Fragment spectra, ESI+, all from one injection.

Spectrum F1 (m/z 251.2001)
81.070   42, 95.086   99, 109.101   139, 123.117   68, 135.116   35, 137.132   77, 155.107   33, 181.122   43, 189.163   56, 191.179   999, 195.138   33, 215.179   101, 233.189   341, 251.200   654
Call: [M+H]+ of Sclareolide (C16H26O2); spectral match. CC1(C)CCCC2(C)C1CCC1(C)OC(=O)CC12. Retention 16.0 min.
Peaks: m/z 81.070 C6H9+; m/z 95.086 C7H11+; m/z 109.101 C8H13+; m/z 123.117 C9H15+; m/z 135.116 C10H15+; m/z 137.132 C10H17+; m/z 155.107 C9H15O2+ loss of C7H12; m/z 181.122 C11H17O2+ loss of C5H10; m/z 189.163 C14H21+ loss of C2H6O2; m/z 191.179 C14H23+ loss of C2H4O2; m/z 195.138 C12H19O2+ loss of C4H8; m/z 215.179 C16H23+ loss of 2 H2O; m/z 233.189 C16H25O+ loss of H2O; m/z 251.200 C16H27O2+ precursor

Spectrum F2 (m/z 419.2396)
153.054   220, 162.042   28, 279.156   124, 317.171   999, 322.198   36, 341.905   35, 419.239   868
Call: The ion is C22H36NaO6+. (p = 0.96). Retention 16.0 min.
Peaks: m/z 153.054 C8H9O3+; m/z 279.156 C14H24NaO4+; m/z 317.171 C17H26NaO4+; m/z 419.239 C22H36NaO6+ precursor

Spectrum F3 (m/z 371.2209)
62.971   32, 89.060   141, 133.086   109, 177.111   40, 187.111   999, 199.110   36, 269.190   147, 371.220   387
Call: The ion is C23H31O4+. (p = 0.99). Retention 16.1 min.
Peaks: m/z 187.111 C13H15O+; m/z 269.190 C19H25O+; m/z 371.220 C23H31O4+ precursor

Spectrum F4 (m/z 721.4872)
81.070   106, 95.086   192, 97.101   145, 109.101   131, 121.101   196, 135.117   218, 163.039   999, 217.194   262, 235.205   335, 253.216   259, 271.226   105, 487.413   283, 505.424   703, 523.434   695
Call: C41H69O10+; most likely C41H68O10 as [M+H]+. No structure assigned. (p = 0.93). Retention 16.4 min.
Peaks: m/z 81.070 C6H9+; m/z 95.086 C7H11+; m/z 97.101 C7H13+; m/z 109.101 C8H13+; m/z 121.101 C9H13+; m/z 135.117 C10H15+; m/z 163.039 C9H7O3+; m/z 217.194 C16H25+; m/z 235.205 C16H27O+; m/z 253.216 C16H29O2+; m/z 271.226 C16H31O3+; m/z 487.413 C32H55O3+; m/z 505.424 C32H57O4+; m/z 523.434 C32H59O5+

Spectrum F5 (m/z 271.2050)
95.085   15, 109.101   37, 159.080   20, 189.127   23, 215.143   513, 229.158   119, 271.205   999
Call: The ion is C19H27O+. (p = 1.00). Retention 16.7 min.
Peaks: m/z 109.101 C8H13+; m/z 189.127 C13H17O+ loss of C6H10; m/z 215.143 C15H19O+ loss of C4H8; m/z 229.158 C16H21O+ loss of C3H6; m/z 271.205 C19H27O+ precursor

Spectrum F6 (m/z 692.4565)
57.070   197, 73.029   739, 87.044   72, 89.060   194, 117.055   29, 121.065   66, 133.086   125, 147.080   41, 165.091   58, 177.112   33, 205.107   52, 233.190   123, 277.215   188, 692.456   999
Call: C35H66NO12+; most likely C35H62O12 as [M+NH4]+. No structure assigned. (p = 0.92). Retention 16.7 min.
Chance of each structure for C35H62O12 [M+NH4]+: CC(C)(C)CC(C)(C)c1ccc(OCCOCCOCCOCCOCCOCCOCCOCCOCCOCCOC=O)cc1 (in silico) 0.15; not listed 0.85
Peaks: m/z 57.070 C4H9+; m/z 73.029 C3H5O2+; m/z 87.044 C4H7O2+; m/z 89.060 C4H9O2+; m/z 121.065 C8H9O+; m/z 133.086 C6H13O3+; m/z 147.080 C10H11O+; m/z 165.091 C10H13O2+; m/z 177.112 C8H17O4+; m/z 205.107 C9H17O5+; m/z 233.190 C16H25O+; m/z 277.215 C18H29O2+; m/z 692.456 C35H66NO12+ precursor

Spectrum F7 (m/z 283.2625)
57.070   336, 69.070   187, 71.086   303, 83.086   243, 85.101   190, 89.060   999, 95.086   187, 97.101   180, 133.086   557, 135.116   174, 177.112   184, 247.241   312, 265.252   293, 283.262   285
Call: The ion is C18H35O2+. (p = 1.00). Retention 16.7 min.
Peaks: m/z 57.070 C4H9+; m/z 69.070 C5H9+; m/z 71.086 C5H11+; m/z 83.086 C6H11+; m/z 85.101 C6H13+; m/z 95.086 C7H11+; m/z 97.101 C7H13+; m/z 135.116 C10H15+; m/z 247.241 C18H31+ loss of 2 H2O; m/z 265.252 C18H33O+ loss of H2O; m/z 283.262 C18H35O2+ precursor

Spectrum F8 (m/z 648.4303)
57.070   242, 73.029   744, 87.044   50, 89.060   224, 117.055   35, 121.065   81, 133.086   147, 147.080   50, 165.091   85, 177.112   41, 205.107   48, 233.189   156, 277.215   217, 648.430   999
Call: C33H62NO11+; most likely C33H58O11 as [M+NH4]+. No structure assigned. Likely class: Benzene and substituted derivatives. (p = 0.93). Retention 16.7 min.
Chance of each structure for C33H58O11 [M+NH4]+: CC(C)(C)CC(C)(C)c1ccc(OCCOCCOCCOCCOCCOCCOCCOCCOCCOC=O)cc1 (in silico) 0.16; not listed 0.84
Peaks: m/z 57.070 C4H9+; m/z 73.029 C3H5O2+; m/z 87.044 C4H7O2+; m/z 89.060 C4H9O2+; m/z 117.055 C5H9O3+; m/z 121.065 C8H9O+; m/z 133.086 C6H13O3+; m/z 147.080 C10H11O+; m/z 165.091 C10H13O2+; m/z 177.112 C8H17O4+; m/z 205.107 C9H17O5+; m/z 233.189 C16H25O+; m/z 277.215 C18H29O2+; m/z 648.430 C33H62NO11+ precursor

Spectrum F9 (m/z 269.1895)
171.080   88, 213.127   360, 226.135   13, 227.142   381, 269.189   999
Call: The ion is C19H25O+. (p = 1.00). Retention 16.9 min.
Peaks: m/z 171.080 C12H11O+ loss of C7H14; m/z 213.127 C15H17O+ loss of C4H8; m/z 227.142 C16H19O+ loss of C3H6; m/z 269.189 C19H25O+ precursor

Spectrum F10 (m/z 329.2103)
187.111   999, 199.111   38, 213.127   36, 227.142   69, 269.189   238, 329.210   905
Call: The ion is C21H29O3+. (p = 1.00). Retention 16.9 min.
Peaks: m/z 187.111 C13H15O+; m/z 227.142 C16H19O+; m/z 269.189 C19H25O+ loss of C2H4O2; m/z 329.210 C21H29O3+ precursor

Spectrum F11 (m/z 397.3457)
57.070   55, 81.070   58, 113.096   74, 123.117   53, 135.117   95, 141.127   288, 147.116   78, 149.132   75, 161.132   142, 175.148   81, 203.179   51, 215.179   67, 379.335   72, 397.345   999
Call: The ion is C28H45O+. (p = 1.00). Retention 17.0 min.
Chance of each structure for C28H46O2 [M+H-H2O]+: CC(CCC(=O)C(C)(C)C)C1CCC2C3CC=C4CC(O)CCC4(C)C3CCC12C 0.20; CC(C)CC(=O)CCC(C)C1CCC2C3CC=C4CC(O)CCC4(C)C3CCC12C 0.03; not listed 0.77
Peaks: m/z 57.070 C4H9+; m/z 81.070 C6H9+; m/z 113.096 C7H13O+; m/z 123.117 C9H15+; m/z 135.117 C10H15+; m/z 141.127 C9H17O+; m/z 147.116 C11H15+; m/z 149.132 C11H17+; m/z 161.132 C12H17+; m/z 175.148 C13H19+; m/z 203.179 C15H23+; m/z 215.179 C16H23+; m/z 379.335 C28H43+ loss of H2O; m/z 397.345 C28H45O+ precursor

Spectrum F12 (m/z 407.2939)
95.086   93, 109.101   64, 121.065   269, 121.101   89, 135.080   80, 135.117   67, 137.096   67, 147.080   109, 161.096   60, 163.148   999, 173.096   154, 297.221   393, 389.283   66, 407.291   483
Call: Best ion formula, uncertain: C28H39O2+. (p = 0.90). Retention 17.0 min.
Peaks: m/z 95.086 C7H11+; m/z 109.101 C8H13+; m/z 121.065 C8H9O+; m/z 121.101 C9H13+; m/z 135.080 C9H11O+; m/z 135.117 C10H15+; m/z 137.096 C9H13O+; m/z 147.080 C10H11O+; m/z 161.096 C11H13O+; m/z 163.148 C12H19+; m/z 173.096 C12H13O+; m/z 297.221 C21H29O+; m/z 389.283 C28H37O+ loss of H2O; m/z 407.291 C28H39O2+ precursor

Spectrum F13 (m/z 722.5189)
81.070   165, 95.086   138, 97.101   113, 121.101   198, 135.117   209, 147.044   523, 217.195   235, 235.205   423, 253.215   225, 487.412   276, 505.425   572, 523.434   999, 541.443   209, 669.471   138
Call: C41H72NO9+; most likely C41H68O9 as [M+NH4]+. No structure assigned. (p = 0.97). Retention 17.1 min.
Peaks: m/z 81.070 C6H9+; m/z 95.086 C7H11+; m/z 97.101 C7H13+; m/z 121.101 C9H13+; m/z 135.117 C10H15+; m/z 147.044 C9H7O2+; m/z 217.195 C16H25+; m/z 235.205 C16H27O+; m/z 253.215 C16H29O2+; m/z 505.425 C32H57O4+; m/z 523.434 C32H59O5+; m/z 669.471 C41H65O7+ loss of 2 H2O + NH3

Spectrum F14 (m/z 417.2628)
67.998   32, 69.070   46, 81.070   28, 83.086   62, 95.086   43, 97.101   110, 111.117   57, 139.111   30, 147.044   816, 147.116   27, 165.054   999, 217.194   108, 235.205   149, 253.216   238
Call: Best ion formula, uncertain: C25H37O5+. (p = 0.81). Retention 17.4 min.
Peaks: m/z 69.070 C5H9+; m/z 83.086 C6H11+; m/z 95.086 C7H11+; m/z 97.101 C7H13+; m/z 111.117 C8H15+; m/z 147.044 C9H7O2+; m/z 165.054 C9H9O3+; m/z 217.194 C16H25+; m/z 235.205 C16H27O+; m/z 253.216 C16H29O2+

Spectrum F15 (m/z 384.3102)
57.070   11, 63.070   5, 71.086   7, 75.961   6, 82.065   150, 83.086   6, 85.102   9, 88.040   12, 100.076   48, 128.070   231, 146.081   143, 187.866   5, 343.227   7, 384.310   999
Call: The ion is C22H42NO4+. Likely class: Carboxylic acids and derivatives. (p = 1.00). Retention 17.5 min.
Peaks: m/z 57.070 C4H9+; m/z 82.065 C5H8N+; m/z 88.040 C3H6NO2+; m/z 100.076 C5H10NO+; m/z 128.070 C6H10NO2+; m/z 146.081 C6H12NO3+; m/z 384.310 C22H42NO4+ precursor

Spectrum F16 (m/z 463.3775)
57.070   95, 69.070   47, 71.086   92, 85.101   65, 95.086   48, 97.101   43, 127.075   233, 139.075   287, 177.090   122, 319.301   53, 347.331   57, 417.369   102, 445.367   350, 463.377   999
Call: The ion is C29H51O4+. (p = 0.98). Retention 17.5 min.
Peaks: m/z 57.070 C4H9+; m/z 69.070 C5H9+; m/z 71.086 C5H11+; m/z 85.101 C6H13+; m/z 95.086 C7H11+; m/z 97.101 C7H13+; m/z 127.075 C7H11O2+; m/z 139.075 C8H11O2+; m/z 177.090 C11H13O2+; m/z 347.331 C24H43O+; m/z 445.367 C29H49O3+ loss of H2O; m/z 463.377 C29H51O4+ precursor

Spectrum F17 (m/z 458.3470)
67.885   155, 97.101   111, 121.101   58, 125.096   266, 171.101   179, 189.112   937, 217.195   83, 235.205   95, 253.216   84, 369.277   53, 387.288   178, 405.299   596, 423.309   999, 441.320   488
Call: C25H48NO6+; most likely C25H44O6 as [M+NH4]+. No structure assigned. (p = 0.98). Retention 17.7 min.
Peaks: m/z 97.101 C7H13+; m/z 121.101 C9H13+; m/z 125.096 C8H13O+; m/z 171.101 C9H15O3+; m/z 189.112 C9H17O4+; m/z 217.195 C16H25+; m/z 235.205 C16H27O+; m/z 253.216 C16H29O2+; m/z 369.277 C25H37O2+ loss of H11NO4; m/z 405.299 C25H41O4+ loss of 2 H2O + NH3; m/z 423.309 C25H43O5+ loss of H2O + NH3; m/z 441.320 C25H45O6+ loss of NH3

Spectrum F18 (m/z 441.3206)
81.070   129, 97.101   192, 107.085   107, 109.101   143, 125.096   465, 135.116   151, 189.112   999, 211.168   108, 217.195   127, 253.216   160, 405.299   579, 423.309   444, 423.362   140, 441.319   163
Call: The ion is C25H45O6+. (p = 0.95). Retention 17.8 min.
Peaks: m/z 81.070 C6H9+; m/z 97.101 C7H13+; m/z 107.085 C8H11+; m/z 109.101 C8H13+; m/z 125.096 C8H13O+; m/z 135.116 C10H15+; m/z 189.112 C9H17O4+; m/z 211.168 C13H23O2+; m/z 217.195 C16H25+; m/z 253.216 C16H29O2+; m/z 405.299 C25H41O4+ loss of 2 H2O; m/z 423.309 C25H43O5+ loss of H2O; m/z 441.319 C25H45O6+ precursor

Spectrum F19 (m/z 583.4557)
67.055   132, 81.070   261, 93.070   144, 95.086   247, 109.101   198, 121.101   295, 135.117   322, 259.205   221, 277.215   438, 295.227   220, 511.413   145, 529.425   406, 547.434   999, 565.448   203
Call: Best ion formula, uncertain: C34H63O7+. (p = 0.70). Retention 18.0 min.
Peaks: m/z 67.055 C5H7+; m/z 81.070 C6H9+; m/z 93.070 C7H9+; m/z 95.086 C7H11+; m/z 109.101 C8H13+; m/z 121.101 C9H13+; m/z 135.117 C10H15+; m/z 259.205 C18H27O+; m/z 277.215 C18H29O2+; m/z 295.227 C18H31O3+; m/z 511.413 C34H55O3+ loss of H8O4; m/z 529.425 C34H57O4+ loss of 3 H2O; m/z 547.434 C34H59O5+ loss of 2 H2O

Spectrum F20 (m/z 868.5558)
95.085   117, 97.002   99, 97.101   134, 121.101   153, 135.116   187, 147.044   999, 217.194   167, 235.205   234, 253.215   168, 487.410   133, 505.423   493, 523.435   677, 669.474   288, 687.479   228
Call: The ion is C50H78NO11+. (p = 0.95). Retention 18.1 min.
Peaks: m/z 95.085 C7H11+; m/z 97.101 C7H13+; m/z 121.101 C9H13+; m/z 135.116 C10H15+; m/z 147.044 C9H7O2+; m/z 217.194 C16H25+; m/z 235.205 C16H27O+; m/z 253.215 C16H29O2+; m/z 505.423 C32H57O4+; m/z 523.435 C32H59O5+

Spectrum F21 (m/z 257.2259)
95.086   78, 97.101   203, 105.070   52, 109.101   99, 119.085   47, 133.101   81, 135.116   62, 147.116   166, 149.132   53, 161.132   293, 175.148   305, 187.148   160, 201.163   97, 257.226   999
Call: The ion is C19H29+. (p = 0.99). Retention 18.1 min.
Peaks: m/z 95.086 C7H11+; m/z 97.101 C7H13+; m/z 105.070 C8H9+; m/z 109.101 C8H13+; m/z 119.085 C9H11+; m/z 133.101 C10H13+; m/z 135.116 C10H15+; m/z 147.116 C11H15+; m/z 149.132 C11H17+; m/z 161.132 C12H17+ loss of C7H12; m/z 175.148 C13H19+ loss of C6H10; m/z 187.148 C14H19+ loss of C5H10; m/z 201.163 C15H21+ loss of C4H8; m/z 257.226 C19H29+ precursor

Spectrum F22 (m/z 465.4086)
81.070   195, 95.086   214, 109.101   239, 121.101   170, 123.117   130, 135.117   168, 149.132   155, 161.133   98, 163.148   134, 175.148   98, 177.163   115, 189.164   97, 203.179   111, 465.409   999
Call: Best ion formula, uncertain: C33H53O+. Another ion of the same compound would help confirm this. (p = 0.69). Retention 18.2 min.
Peaks: m/z 81.070 C6H9+; m/z 95.086 C7H11+; m/z 109.101 C8H13+; m/z 121.101 C9H13+; m/z 123.117 C9H15+; m/z 135.117 C10H15+; m/z 149.132 C11H17+; m/z 161.133 C12H17+; m/z 163.148 C12H19+; m/z 175.148 C13H19+; m/z 177.163 C13H21+; m/z 189.164 C14H21+; m/z 203.179 C15H23+; m/z 465.409 C33H53O+ precursor

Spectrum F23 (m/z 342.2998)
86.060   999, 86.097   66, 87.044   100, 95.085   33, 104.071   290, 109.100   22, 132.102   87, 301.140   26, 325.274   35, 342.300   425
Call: [M+H]+, C20H39NO3, CCCCCCCCCCCCCCCC(=O)NCCCC(=O)O, GABA-C16:0 [level 2] The spectrum does not separate it from N-Stearoylglycine. Retention 18.3 min.
Peaks: m/z 86.060 C4H8NO+; m/z 87.044 C4H7O2+; m/z 95.085 C7H11+; m/z 104.071 C4H10NO2+; m/z 109.100 C8H13+; m/z 342.300 C20H40NO3+ precursor

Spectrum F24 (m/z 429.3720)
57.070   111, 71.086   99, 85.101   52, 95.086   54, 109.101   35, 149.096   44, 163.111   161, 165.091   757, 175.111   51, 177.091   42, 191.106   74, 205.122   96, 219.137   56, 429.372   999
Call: The ion is C29H49O2+. (p = 0.99). Retention 18.3 min.
Peaks: m/z 57.070 C4H9+; m/z 71.086 C5H11+; m/z 85.101 C6H13+; m/z 95.086 C7H11+; m/z 109.101 C8H13+; m/z 149.096 C10H13O+; m/z 163.111 C11H15O+; m/z 165.091 C10H13O2+; m/z 175.111 C12H15O+; m/z 177.091 C11H13O2+; m/z 191.106 C12H15O2+; m/z 205.122 C13H17O2+; m/z 219.137 C14H19O2+; m/z 429.372 C29H49O2+ precursor

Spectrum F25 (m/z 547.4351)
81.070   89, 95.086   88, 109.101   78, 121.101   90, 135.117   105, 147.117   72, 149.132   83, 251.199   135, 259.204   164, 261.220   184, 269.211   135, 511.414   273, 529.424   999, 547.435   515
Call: The ion is C34H59O5+. (p = 0.98). Retention 18.3 min.
Peaks: m/z 81.070 C6H9+; m/z 95.086 C7H11+; m/z 109.101 C8H13+; m/z 121.101 C9H13+; m/z 135.117 C10H15+; m/z 147.117 C11H15+; m/z 149.132 C11H17+; m/z 251.199 C16H27O2+; m/z 261.220 C18H29O+; m/z 269.211 C16H29O3+; m/z 511.414 C34H55O3+ loss of 2 H2O; m/z 529.424 C34H57O4+ loss of H2O; m/z 547.435 C34H59O5+ precursor

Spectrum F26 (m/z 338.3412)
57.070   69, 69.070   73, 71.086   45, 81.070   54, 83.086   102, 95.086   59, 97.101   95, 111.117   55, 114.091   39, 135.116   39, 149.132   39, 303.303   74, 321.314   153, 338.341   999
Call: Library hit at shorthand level: FA 22:1 amide | C22H43NO | [M+H]+. Retention 18.3 min.
Peaks: m/z 57.070 C4H9+; m/z 69.070 C5H9+; m/z 71.086 C5H11+; m/z 81.070 C6H9+; m/z 83.086 C6H11+; m/z 95.086 C7H11+; m/z 97.101 C7H13+; m/z 111.117 C8H15+; m/z 114.091 C6H12NO+; m/z 135.116 C10H15+; m/z 149.132 C11H17+; m/z 303.303 C22H39+ loss of H2O + NH3; m/z 321.314 C22H41O+ loss of NH3; m/z 338.341 C22H44NO+ precursor

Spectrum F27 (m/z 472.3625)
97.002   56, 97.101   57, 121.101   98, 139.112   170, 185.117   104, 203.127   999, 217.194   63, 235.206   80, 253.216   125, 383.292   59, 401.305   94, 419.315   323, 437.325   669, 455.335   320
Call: Best ion formula, uncertain: C26H50NO6+. (p = 0.65). Retention 18.4 min.
Peaks: m/z 97.101 C7H13+; m/z 121.101 C9H13+; m/z 139.112 C9H15O+; m/z 185.117 C10H17O3+; m/z 203.127 C10H19O4+; m/z 217.194 C16H25+; m/z 235.206 C16H27O+; m/z 253.216 C16H29O2+; m/z 401.305 C26H41O3+ loss of H9NO3; m/z 419.315 C26H43O4+ loss of 2 H2O + NH3; m/z 437.325 C26H45O5+ loss of H2O + NH3; m/z 455.335 C26H47O6+ loss of NH3

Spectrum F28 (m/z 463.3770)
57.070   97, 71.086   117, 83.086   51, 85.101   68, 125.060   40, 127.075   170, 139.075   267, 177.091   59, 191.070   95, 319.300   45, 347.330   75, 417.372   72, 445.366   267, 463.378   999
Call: The ion is C29H51O4+. (p = 0.98). Retention 18.5 min.
Peaks: m/z 57.070 C4H9+; m/z 71.086 C5H11+; m/z 83.086 C6H11+; m/z 85.101 C6H13+; m/z 125.060 C7H9O2+; m/z 127.075 C7H11O2+; m/z 139.075 C8H11O2+; m/z 177.091 C11H13O2+; m/z 191.070 C11H11O3+; m/z 319.300 C22H39O+; m/z 347.330 C24H43O+; m/z 417.372 C28H49O2+ loss of CH2O2; m/z 445.366 C29H49O3+ loss of H2O; m/z 463.378 C29H51O4+ precursor

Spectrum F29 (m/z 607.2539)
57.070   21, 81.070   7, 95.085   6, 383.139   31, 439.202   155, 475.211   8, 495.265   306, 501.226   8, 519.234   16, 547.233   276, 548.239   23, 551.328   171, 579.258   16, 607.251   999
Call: C35H35N4O6+; most likely C35H34N4O6 as [M+H]+. No structure assigned. (p = 0.90). Retention 18.7 min.
Chance of each structure for C35H34N4O6 [M+H]+: C=Cc1c(C)c2cc3nc(cc4[nH]c(cc5nc(cc1[nH]2)C(C)=C5CCC(=O)O)c(C)c4C=CC(=O)O)C(CCC(=O)O)=C3C 0.30; not listed 0.70
Peaks: m/z 57.070 C4H9+; m/z 383.139 C24H19N2O3+; m/z 439.202 C28H27N2O3+; m/z 495.265 C32H35N2O3+; m/z 547.233 C33H31N4O4+ loss of C2H4O2; m/z 579.258 C34H35N4O5+ loss of CO; m/z 607.251 C35H35N4O6+ precursor

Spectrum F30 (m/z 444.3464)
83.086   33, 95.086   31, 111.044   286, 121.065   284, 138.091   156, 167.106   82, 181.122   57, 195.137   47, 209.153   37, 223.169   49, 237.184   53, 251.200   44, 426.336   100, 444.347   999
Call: Best ion formula, uncertain: C28H46NO3+. (p = 0.70). Retention 18.8 min.
Peaks: m/z 83.086 C6H11+; m/z 95.086 C7H11+; m/z 111.044 C6H7O2+; m/z 121.065 C8H9O+; m/z 138.091 C8H12NO+; m/z 167.106 C10H15O2+; m/z 181.122 C11H17O2+; m/z 195.137 C12H19O2+; m/z 209.153 C13H21O2+; m/z 223.169 C14H23O2+; m/z 237.184 C15H25O2+; m/z 251.200 C16H27O2+; m/z 426.336 C28H44NO2+ loss of H2O; m/z 444.347 C28H46NO3+ precursor

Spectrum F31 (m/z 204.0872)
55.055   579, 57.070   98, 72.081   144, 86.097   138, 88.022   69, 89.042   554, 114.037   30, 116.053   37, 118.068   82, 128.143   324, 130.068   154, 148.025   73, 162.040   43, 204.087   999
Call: The ion is C9H18NS2+. (p = 0.94). Retention 18.9 min.
Peaks: m/z 55.055 C4H7+; m/z 57.070 C4H9+; m/z 72.081 C4H10N+; m/z 86.097 C5H12N+; m/z 88.022 C3H6NS+; m/z 89.042 C4H9S+; m/z 114.037 C5H8NS+ loss of C4H10S; m/z 116.053 C5H10NS+ loss of C4H8S; m/z 118.068 C5H12NS+ loss of C4H6S; m/z 128.143 C8H18N+ loss of CS2; m/z 130.068 C6H12NS+ loss of C3H6S; m/z 148.025 C5H10NS2+ loss of C4H8; m/z 162.040 C6H12NS2+ loss of C3H6; m/z 204.087 C9H18NS2+ precursor

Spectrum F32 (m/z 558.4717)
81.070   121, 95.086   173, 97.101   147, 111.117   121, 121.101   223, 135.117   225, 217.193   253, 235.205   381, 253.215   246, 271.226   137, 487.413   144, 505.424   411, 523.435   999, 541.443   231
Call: C32H64NO6+; most likely C32H60O6 as [M+NH4]+. No structure assigned. (p = 0.94). Retention 18.9 min.
Chance of each structure for C32H60O6 [M+NH4]+: Malyngolide dimer, CCCCCCCCCC1(CO)CCC(C)C(=O)OC(CO)(CCCCCCCCC)CCC(C)C(=O)O1 0.15; not listed 0.85
Peaks: m/z 81.070 C6H9+; m/z 95.086 C7H11+; m/z 97.101 C7H13+; m/z 111.117 C8H15+; m/z 121.101 C9H13+; m/z 135.117 C10H15+; m/z 235.205 C16H27O+; m/z 271.226 C16H31O3+; m/z 487.413 C32H55O3+ loss of H9NO3; m/z 505.424 C32H57O4+ loss of 2 H2O + NH3; m/z 523.435 C32H59O5+ loss of H2O + NH3

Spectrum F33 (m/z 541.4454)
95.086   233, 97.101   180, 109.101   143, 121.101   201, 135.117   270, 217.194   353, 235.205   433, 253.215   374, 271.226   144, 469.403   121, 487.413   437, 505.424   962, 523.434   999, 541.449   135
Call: The ion is C32H61O6+. (p = 0.94). Retention 19.0 min.
Peaks: m/z 95.086 C7H11+; m/z 97.101 C7H13+; m/z 109.101 C8H13+; m/z 121.101 C9H13+; m/z 135.117 C10H15+; m/z 217.194 C16H25+; m/z 235.205 C16H27O+; m/z 253.215 C16H29O2+; m/z 271.226 C16H31O3+; m/z 469.403 C32H53O2+ loss of H8O4; m/z 487.413 C32H55O3+ loss of 3 H2O; m/z 505.424 C32H57O4+ loss of 2 H2O; m/z 523.434 C32H59O5+ loss of H2O; m/z 541.449 C32H61O6+ precursor

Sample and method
Sample origin: Solanum caavurana
Acquired on: Q Exactive Plus
Preparation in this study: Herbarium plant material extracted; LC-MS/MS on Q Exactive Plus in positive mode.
Material: herbarium plant specimen
Method: positive mode, Q Exactive Plus
Data set: RFA Herbarium Solanum samples 2018
Tags: Solanum, Herbarium
Repository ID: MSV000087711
